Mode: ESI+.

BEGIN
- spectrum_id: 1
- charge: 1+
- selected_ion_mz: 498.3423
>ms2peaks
81.070, 6 <C6H9+>
95.086, 7 <C7H11+>
105.070, 5 <C8H9+>
107.085, 6 <C8H11+>
109.101, 6 <C8H13+>
121.101, 5 <C9H13+>
145.101, 12 <C11H13+>
147.117, 6 <C11H15+>
159.117, 13 <C12H15+>
161.133, 6 <C12H17+>
173.132, 5 <C13H17+>
213.163, 8 <C16H21+>
227.179, 9 <C17H23+>
241.195, 6 <C18H25+>
255.211, 6 <C19H27+>
317.174, 5
365.284, 5 <C26H37O+>
383.295, 30 <C26H39O2+>
427.284, 100 <C27H39O4+ (H9NO3 lost)>
428.288, 16
445.295, 33 <C27H41O5+ (2 H2O + NH3 lost)>
446.299, 6
END
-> Likely formula C27H44O7 ([M+NH4]+, ion C27H48NO7+). Class: Steroids and steroid derivatives. Observed at 301 s.
Structure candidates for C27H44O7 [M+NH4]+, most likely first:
  CC(CCCC(C(=O)O)C(=O)O)C1CCC2C3C(O)CC4CC(O)CCC4(C)C3CC(O)C12C (in silico) (13%)
  other (87%)

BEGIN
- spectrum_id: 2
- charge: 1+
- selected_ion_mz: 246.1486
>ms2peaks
86.097, 7 <C5H12N+>
88.076, 2
94.065, 37 <C6H8N+>
111.044, 100 <C6H7O2+>
112.047, 2
146.060, 22 <C9H8NO+>
158.096, 8 <C11H12N+ (C4H8O2 lost)>
186.091, 19 <C12H12NO+ (C3H8O lost)>
204.102, 19 <C12H14NO2+ (C3H6 lost)>
246.149, 21 <C15H20NO2+ precursor>
END
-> Likely formula C15H19NO2 ([M+H]+, ion C15H20NO2+). Observed at 322 s.

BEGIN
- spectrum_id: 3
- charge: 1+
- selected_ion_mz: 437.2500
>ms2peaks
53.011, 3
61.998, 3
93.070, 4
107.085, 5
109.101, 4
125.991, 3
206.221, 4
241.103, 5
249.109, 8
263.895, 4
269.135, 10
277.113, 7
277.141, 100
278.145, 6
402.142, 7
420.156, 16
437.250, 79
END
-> No annotation. Observed at 309 s.

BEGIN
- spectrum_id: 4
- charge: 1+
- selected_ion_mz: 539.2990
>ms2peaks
69.070, 4 <C5H9+>
73.029, 5 <C3H5O2+>
78.931, 4
86.096, 5
89.060, 18
95.086, 3
133.085, 4
142.939, 65
441.335, 26 <C27H46NaO3+ (H2O4S lost)>
459.345, 100 <C27H48NaO4+ (SO3 lost)>
460.346, 9
END
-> Likely formula C27H48O7S ([M+Na]+, ion C27H48NaO7S+). Class: Steroids and steroid derivatives. Observed at 315 s.

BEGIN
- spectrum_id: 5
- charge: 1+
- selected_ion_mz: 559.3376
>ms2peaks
145.101, 11 <C11H13+>
197.132, 16 <C15H17+>
199.148, 12 <C15H19+>
213.164, 12 <C16H21+>
225.163, 12 <C17H21+>
227.143, 16 <C16H19O+>
235.148, 12 <C18H19+>
236.092, 11 <C12H14NO4+>
243.138, 65 <C16H19O2+>
253.158, 11 <C18H21O+>
307.241, 62 <C23H31+>
317.226, 23 <C24H29+>
335.237, 76 <C24H31O+>
336.239, 11
353.248, 100 <C24H33O2+>
354.251, 12
371.258, 20 <C24H35O3+>
389.269, 13 <C24H37O4+>
488.279, 11 <C31H38NO4+ (H9NO3 lost)>
506.290, 17 <C31H40NO5+ (2 H2O + NH3 lost)>
524.301, 30 <C31H42NO6+ (H2O + NH3 lost)>
542.311, 53 <C31H44NO7+ (NH3 lost)>
END
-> Likely formula C31H43NO7 ([M+NH4]+, ion C31H47N2O7+). Class: Steroids and steroid derivatives. Observed at 294 s.
Structure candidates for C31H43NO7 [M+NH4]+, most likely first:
  CC(CCC(=O)Nc1ccc(O)c(C(=O)O)c1)C1CCC2C3C(=O)CC4CC(O)CCC4(C)C3CC(O)C12C (in silico) (20%)
  other (80%)

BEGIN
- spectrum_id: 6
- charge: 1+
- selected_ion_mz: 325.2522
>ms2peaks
64.978, 9
81.070, 10 <C6H9+>
83.086, 7 <C6H11+>
93.070, 7 <C7H9+>
95.085, 11 <C7H11+>
105.070, 10 <C8H9+>
107.085, 8 <C8H11+>
109.101, 7 <C8H13+>
119.085, 6 <C9H11+>
123.116, 6 <C9H15+>
135.117, 6 <C10H15+>
147.118, 7 <C11H15+>
157.101, 7 <C12H13+>
171.117, 8 <C13H15+>
197.133, 9 <C15H17+>
199.148, 32 <C15H19+>
202.084, 7
228.958, 6
251.177, 6
281.225, 35 <C21H29+ (C2H4O lost)>
307.241, 51 <C23H31+ (H2O lost)>
325.252, 100 <C23H33O+ precursor>
END
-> The ion is C23H33O+. Observed at 306 s.

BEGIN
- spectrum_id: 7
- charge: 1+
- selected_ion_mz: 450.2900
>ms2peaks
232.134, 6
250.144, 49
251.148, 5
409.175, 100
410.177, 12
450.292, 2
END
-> No annotation. Observed at 323 s.

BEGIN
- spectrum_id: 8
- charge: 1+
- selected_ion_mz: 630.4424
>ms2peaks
57.034, 3
59.050, 69 <C3H7O+>
73.029, 6 <C3H5O2+>
80.055, 3
85.065, 2
87.044, 6 <C4H7O2+>
89.060, 20 <C4H9O2+>
102.068, 5
103.075, 14 <C5H11O2+>
115.075, 2
117.091, 9 <C6H13O2+>
124.081, 2
131.070, 100 <C6H11O3+>
132.073, 3
133.086, 12 <C6H13O3+>
175.133, 4
177.112, 4
189.112, 5 <C9H17O4+>
299.139, 3
447.349, 4
END
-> Likely formula C30H60O12 ([M+NH4]+, ion C30H64NO12+). Observed at 313 s.
Structure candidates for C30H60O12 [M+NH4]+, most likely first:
  CC(O)COC(C)COC(C)COC(C)COC(C)COC(C)COC(C)COC(C)COC(C)COC(C)C(=O)O (in silico) (11%)
  CC(O)COC(C)COC(C)COC(C)COC(C)COC(C)COC(C)COC(C)COC(C)COCCC(=O)O (4%)
  other (85%)

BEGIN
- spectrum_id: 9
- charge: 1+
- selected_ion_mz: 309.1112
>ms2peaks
147.080, 20 <C10H11O+>
163.039, 100 <C9H7O3+>
164.042, 4
183.080, 2
191.034, 5 <C10H7O4+>
251.070, 66 <C16H11O3+ (C3H6O lost)>
252.073, 5
309.111, 8 <C19H17O4+ precursor>
END
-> Likely formula C19H16O4 ([M+H]+, ion C19H17O4+). Class: Coumarins and derivatives. Observed at 304 s.

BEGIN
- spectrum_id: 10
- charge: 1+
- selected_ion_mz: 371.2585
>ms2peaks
81.070, 23 <C6H9+>
89.060, 12
95.085, 21 <C7H11+>
105.070, 15 <C8H9+>
107.086, 16 <C8H11+>
119.086, 16 <C9H11+>
131.086, 16 <C10H11+>
133.101, 14 <C10H13+>
143.086, 10 <C11H11+>
145.101, 17 <C11H13+>
157.101, 23 <C12H13+>
159.117, 21 <C12H15+>
171.117, 9 <C13H15+>
197.133, 18 <C15H17+>
199.148, 11 <C15H19+>
211.149, 20 <C16H19+>
225.164, 14 <C17H21+>
252.187, 12 <C19H24+•>
335.235, 16
353.248, 100 <C24H33O2+ (H2O lost)>
354.251, 21
371.259, 78 <C24H35O3+ precursor>
END
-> The ion is C24H35O3+. Class: Steroids and steroid derivatives. Observed at 292 s.

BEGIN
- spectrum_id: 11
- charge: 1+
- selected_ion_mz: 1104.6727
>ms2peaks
136.039, 9 <C7H6NO2+>
154.050, 8 <C7H8NO3+>
159.117, 14 <C12H15+>
185.132, 7 <C14H17+>
192.065, 9 <C10H10NO3+>
199.148, 15 <C15H19+>
209.132, 23 <C16H17+>
213.164, 15 <C16H21+>
218.081, 8 <C12H12NO3+>
227.143, 22 <C16H19O+>
227.179, 11 <C17H23+>
236.092, 29 <C12H14NO4+>
241.195, 6 <C18H25+>
293.226, 6 <C22H29+>
295.241, 6 <C22H31+>
319.242, 36 <C24H31+>
337.252, 69 <C24H33O+>
490.295, 100
491.298, 11
508.306, 44 <C31H42NO5+>
526.316, 30
544.326, 26
END
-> The ion is C62H94N3O14+. This ion alone may not settle the call. Observed at 311 s.

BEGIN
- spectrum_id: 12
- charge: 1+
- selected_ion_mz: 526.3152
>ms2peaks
81.070, 22 <C6H9+>
95.086, 22 <C7H11+>
107.085, 22 <C8H11+>
121.101, 18 <C9H13+>
131.086, 21 <C10H11+>
133.101, 23 <C10H13+>
136.039, 23 <C7H6NO2+>
145.101, 24 <C11H13+>
147.117, 23 <C11H15+>
159.117, 50 <C12H15+>
173.132, 19 <C13H17+>
185.133, 37 <C14H17+>
187.148, 20 <C14H19+>
199.148, 34 <C15H19+>
209.133, 22 <C16H17+>
211.149, 19 <C16H19+>
213.164, 39 <C16H21+>
218.082, 21 <C12H12NO3+>
236.092, 60 <C12H14NO4+>
319.242, 43 <C24H31+>
337.252, 100 <C24H33O+>
490.295, 93 <C31H40NO4+ (2 H2O lost)>
END
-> Ion formula probably C31H44NO6+. Observed at 292 s.

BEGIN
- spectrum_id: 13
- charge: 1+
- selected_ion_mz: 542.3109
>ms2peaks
136.039, 17 <C7H6NO2+>
145.101, 11 <C11H13+>
157.101, 13 <C12H13+>
197.132, 16 <C15H17+>
199.148, 18 <C15H19+>
209.132, 17 <C16H17+>
211.148, 12 <C16H19+>
225.164, 12 <C17H21+>
227.143, 26 <C16H19O+>
235.148, 17 <C18H19+>
236.092, 15 <C12H14NO4+>
243.138, 37 <C16H19O2+>
253.158, 18 <C18H21O+>
307.241, 38 <C23H31+>
317.226, 33 <C24H29+>
335.237, 100 <C24H31O+>
336.240, 14
353.248, 68 <C24H33O2+>
371.258, 14 <C24H35O3+>
488.279, 14 <C31H38NO4+ (3 H2O lost)>
506.290, 21 <C31H40NO5+ (2 H2O lost)>
524.301, 14 <C31H42NO6+ (H2O lost)>
END
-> The ion is C31H44NO7+. This ion alone may not settle the call. Observed at 294 s.

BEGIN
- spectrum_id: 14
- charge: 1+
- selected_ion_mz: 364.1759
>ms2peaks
57.070, 6 <C4H9+>
81.070, 15 <C6H9+>
83.085, 8 <C6H11+>
90.976, 4
93.070, 13 <C7H9+>
95.086, 13 <C7H11+>
105.070, 8 <C8H9+>
107.086, 6 <C8H11+>
110.060, 4 <C6H8NO+>
119.085, 5 <C9H11+>
133.101, 27 <C10H13+>
136.039, 45 <C7H6NO2+>
137.061, 5 <C8H9O2+>
147.117, 46 <C11H15+>
149.133, 14 <C11H17+>
152.034, 5 <C7H6NO3+>
154.050, 100 <C7H8NO3+>
165.127, 12 <C11H17O+>
175.112, 5 <C12H15O+>
193.123, 29 <C12H17O2+>
328.154, 13 <C19H22NO4+ (2 H2O lost)>
346.166, 34 <C19H24NO5+ (H2O lost)>
END
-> Likely formula C19H25NO6 ([M+H]+, ion C19H26NO6+). Observed at 307 s.

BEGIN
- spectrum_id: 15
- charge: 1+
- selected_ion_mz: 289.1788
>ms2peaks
57.034, 49 <C3H5O+>
57.070, 8 <C4H9+>
85.065, 15 <C5H9O+>
90.977, 20
99.080, 14 <C6H11O+>
106.086, 8
113.096, 20 <C7H13O+>
137.096, 19 <C9H13O+>
149.096, 10 <C10H13O+>
165.091, 67 <C10H13O2+>
175.112, 9 <C12H15O+>
189.091, 14 <C12H13O2+>
189.127, 21 <C13H17O+>
199.111, 15 <C14H15O+ (C4H10O2 lost)>
202.099, 7
205.122, 31 <C13H17O2+ (C5H8O lost)>
217.122, 100 <C14H17O2+ (C4H8O lost)>
218.126, 7
220.935, 7
256.146, 9
271.169, 23 <C18H23O2+ (H2O lost)>
289.180, 22 <C18H25O3+ precursor>
END
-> The ion is C18H25O3+. Observed at 304 s.

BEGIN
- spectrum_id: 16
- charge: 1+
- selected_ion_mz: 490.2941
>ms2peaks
81.070, 20 <C6H9+>
95.085, 20 <C7H11+>
105.070, 22 <C8H9+>
107.085, 23 <C8H11+>
119.086, 21 <C9H11+>
133.101, 19 <C10H13+>
136.039, 26 <C7H6NO2+>
145.101, 25 <C11H13+>
154.050, 22 <C7H8NO3+>
157.101, 25 <C12H13+>
159.117, 43 <C12H15+>
185.132, 28 <C14H17+>
199.148, 41 <C15H19+>
209.132, 51 <C16H17+>
213.164, 34 <C16H21+>
218.081, 32 <C12H12NO3+>
227.143, 43 <C16H19O+>
227.179, 26 <C17H23+>
236.092, 68 <C12H14NO4+>
319.242, 61 <C24H31+>
337.252, 100 <C24H33O+>
490.295, 54 <C31H40NO4+ precursor>
END
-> Ion formula probably C31H40NO4+. This ion alone may not settle the call. Co-elutes with scan 11, which gives this ion as a fragment: possibly formed in the source. Observed at 309 s.

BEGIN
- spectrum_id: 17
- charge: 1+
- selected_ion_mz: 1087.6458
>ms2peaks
136.039, 9 <C7H6NO2+>
145.101, 6 <C11H13+>
154.050, 8 <C7H8NO3+>
159.117, 13 <C12H15+>
185.132, 9 <C14H17+>
192.065, 8 <C10H10NO3+>
199.148, 15 <C15H19+>
209.133, 23 <C16H17+>
211.148, 7 <C16H19+>
213.164, 15 <C16H21+>
218.081, 8 <C12H12NO3+>
227.143, 23 <C16H19O+>
227.179, 11 <C17H23+>
236.092, 27 <C12H14NO4+>
293.226, 6 <C22H29+>
295.241, 7 <C22H31+>
319.242, 34 <C24H31+>
337.252, 65 <C24H33O+>
490.295, 100 <C31H40NO4+>
491.298, 12
508.306, 33 <C31H42NO5+>
526.316, 15
END
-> The ion is C62H91N2O14+. Class: Steroids and steroid derivatives. Observed at 311 s.
Structure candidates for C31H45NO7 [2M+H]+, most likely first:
  CC(CCC(=O)Nc1ccc(O)c(C(=O)O)c1)C1CCC2C3C(O)CC4CC(O)CCC4(C)C3CC(O)C12C (in silico) (14%)
  other (86%)

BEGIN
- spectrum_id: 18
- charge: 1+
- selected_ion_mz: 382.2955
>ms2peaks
60.081, 21 <C3H10N+>
69.070, 64 <C5H9+>
81.081, 6
83.086, 19 <C6H11+>
85.029, 87 <C4H5O2+>
95.085, 7 <C7H11+>
96.920, 6
108.952, 6
109.101, 27 <C8H13+>
123.117, 24 <C9H15+>
135.117, 5 <C10H15+>
147.116, 5 <C11H15+>
203.180, 5 <C15H23+>
375.342, 6
382.295, 100 <C22H40NO4+ precursor>
END
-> The ion is C22H40NO4+. Observed at 320 s.

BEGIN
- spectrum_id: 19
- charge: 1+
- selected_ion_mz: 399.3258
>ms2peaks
81.070, 18 <C6H9+>
93.070, 11 <C7H9+>
95.086, 16 <C7H11+>
105.070, 11 <C8H9+>
107.086, 17 <C8H11+>
109.101, 28 <C8H13+>
119.085, 12 <C9H11+>
121.101, 11 <C9H13+>
133.101, 10 <C10H13+>
145.101, 30 <C11H13+>
147.117, 15 <C11H15+>
159.117, 22 <C12H15+>
161.132, 10 <C12H17+>
173.133, 14 <C13H17+>
199.148, 10 <C15H19+>
213.164, 15 <C16H21+>
227.180, 15 <C17H23+>
253.195, 12 <C19H25+>
255.210, 11 <C19H27+>
381.315, 100 <C27H41O+ (H2O lost)>
382.320, 11
399.325, 33 <C27H43O2+ precursor>
END
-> The ion is C27H43O2+. Class: Steroids and steroid derivatives. Observed at 303 s.

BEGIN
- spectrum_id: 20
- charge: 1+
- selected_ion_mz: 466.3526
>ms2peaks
64.978, 5
97.101, 8 <C7H13+>
121.101, 5 <C9H13+>
143.085, 14 <C11H11+>
145.101, 16 <C11H13+>
159.116, 4 <C12H15+>
194.935, 10
197.133, 4 <C15H17+>
225.164, 11 <C17H21+>
251.179, 10 <C19H23+>
253.194, 8 <C19H25+>
262.922, 12
269.189, 9
287.199, 10
295.205, 8
313.214, 17
377.286, 20
395.295, 100 <C27H39O2+ (H9NO3 lost)>
396.299, 15
413.306, 51 <C27H41O3+ (2 H2O + NH3 lost)>
414.308, 13
431.315, 14 <C27H43O4+ (H2O + NH3 lost)>
END
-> Likely formula C27H44O5 ([M+NH4]+, ion C27H48NO5+). Class: Steroids and steroid derivatives. Observed at 327 s.
Structure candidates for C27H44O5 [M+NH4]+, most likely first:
  3alpha,12alpha-Dihydroxy-7-oxo-5beta-cholestan-26-oic acid, CC(CCCC(C)C1CCC2C3C(=O)CC4CC(O)CCC4(C)C3CC(O)C12C)C(=O)O (15%)
  CC1(C)CCC(C(C)(O)C2CCC3(O)C4=CCC5CC(O)C(O)CC5(C)C4CCC23C)O1 (4%)
  other (81%)

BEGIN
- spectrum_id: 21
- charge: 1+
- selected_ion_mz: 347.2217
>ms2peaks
69.070, 8 <C5H9+>
80.948, 18
81.070, 5 <C6H9+>
90.977, 5
95.085, 9 <C7H11+>
109.101, 5 <C8H13+>
113.059, 11 <C6H9O2+>
121.101, 5 <C9H13+>
149.096, 13 <C10H13O+>
165.091, 100 <C10H13O2+>
175.111, 8 <C12H15O+>
177.091, 14 <C11H13O2+>
177.127, 13 <C12H17O+>
189.091, 10 <C12H13O2+>
191.106, 9 <C12H15O2+>
199.111, 5 <C14H15O+>
203.107, 56 <C13H15O2+>
205.122, 14 <C13H17O2+>
217.123, 14 <C14H17O2+>
311.200, 12 <C21H27O2+ (2 H2O lost)>
329.211, 36 <C21H29O3+ (H2O lost)>
347.221, 19 <C21H31O4+ precursor>
END
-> The ion is C21H31O4+. Observed at 328 s.

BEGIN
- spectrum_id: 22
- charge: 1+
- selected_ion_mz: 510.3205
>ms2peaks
81.070, 40 <C6H9+>
95.086, 35 <C7H11+>
107.086, 45 <C8H11+>
119.086, 34 <C9H11+>
121.101, 47 <C9H13+>
133.101, 36 <C10H13+>
135.117, 47 <C10H15+>
136.039, 30 <C7H6NO2+>
147.117, 42 <C11H15+>
149.133, 41 <C11H17+>
154.050, 30 <C7H8NO3+>
159.117, 34 <C12H15+>
161.133, 55 <C12H17+>
163.112, 28 <C11H15O+>
175.148, 62 <C13H19+>
177.128, 46 <C12H17O+>
201.164, 73 <C15H21+>
215.180, 41 <C16H23+>
236.092, 91 <C12H14NO4+>
321.258, 44 <C24H33+>
339.268, 74 <C24H35O+>
492.311, 100 <C31H42NO4+ (H2O lost)>
END
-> Ion formula probably C31H44NO5+. Observed at 319 s.

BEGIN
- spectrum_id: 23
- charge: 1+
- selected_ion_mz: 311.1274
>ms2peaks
91.054, 11 <C7H7+>
105.070, 23 <C8H9+>
107.049, 2
119.086, 7 <C9H11+>
131.085, 8 <C10H11+>
163.039, 21 <C9H7O3+>
175.039, 100 <C10H7O3+>
176.042, 5
189.055, 24 <C11H9O3+>
191.034, 3
215.070, 6 <C13H11O3+ (C6H8O lost)>
251.070, 42 <C16H11O3+ (C3H8O lost)>
252.073, 4
293.117, 58 <C19H17O3+ (H2O lost)>
294.120, 7
END
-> The ion is C19H19O4+. Class: Coumarins and derivatives. Observed at 291 s.

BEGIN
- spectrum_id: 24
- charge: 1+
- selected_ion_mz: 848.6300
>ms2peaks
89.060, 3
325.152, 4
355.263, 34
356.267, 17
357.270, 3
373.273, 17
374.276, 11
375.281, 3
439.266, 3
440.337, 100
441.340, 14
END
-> Unknown. Observed at 296 s.

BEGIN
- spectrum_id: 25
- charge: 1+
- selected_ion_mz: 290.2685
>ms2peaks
56.050, 5 <C3H6N+>
57.070, 3 <C4H9+>
58.066, 4 <C3H8N+>
60.045, 2 <C2H6NO+>
71.086, 3 <C5H11+>
74.060, 7 <C3H8NO+>
85.101, 1
86.060, 1 <C4H8NO+>
88.076, 8 <C4H10NO+>
90.977, 1
106.086, 2 <C4H12NO2+>
118.086, 4 <C5H12NO2+>
122.081, 7 <C4H12NO3+>
166.086, 6
242.248, 36 <C15H32NO+ (CH4O2 lost)>
243.251, 3
272.257, 2 <C16H34NO2+ (H2O lost)>
290.268, 100 <C16H36NO3+ precursor>
END
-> The ion is C16H36NO3+. Class: Organonitrogen compounds. Observed at 302 s.

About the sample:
Species: Homo sapiens
MS platform: Q Exactive
Preparation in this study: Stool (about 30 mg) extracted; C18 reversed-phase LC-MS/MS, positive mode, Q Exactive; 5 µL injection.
Run details: clinical group: inflammatory bowel disease; method: C18 reversed-phase, positive mode, Q Exactive; material: feces
Title: SEED - Hyperbaric
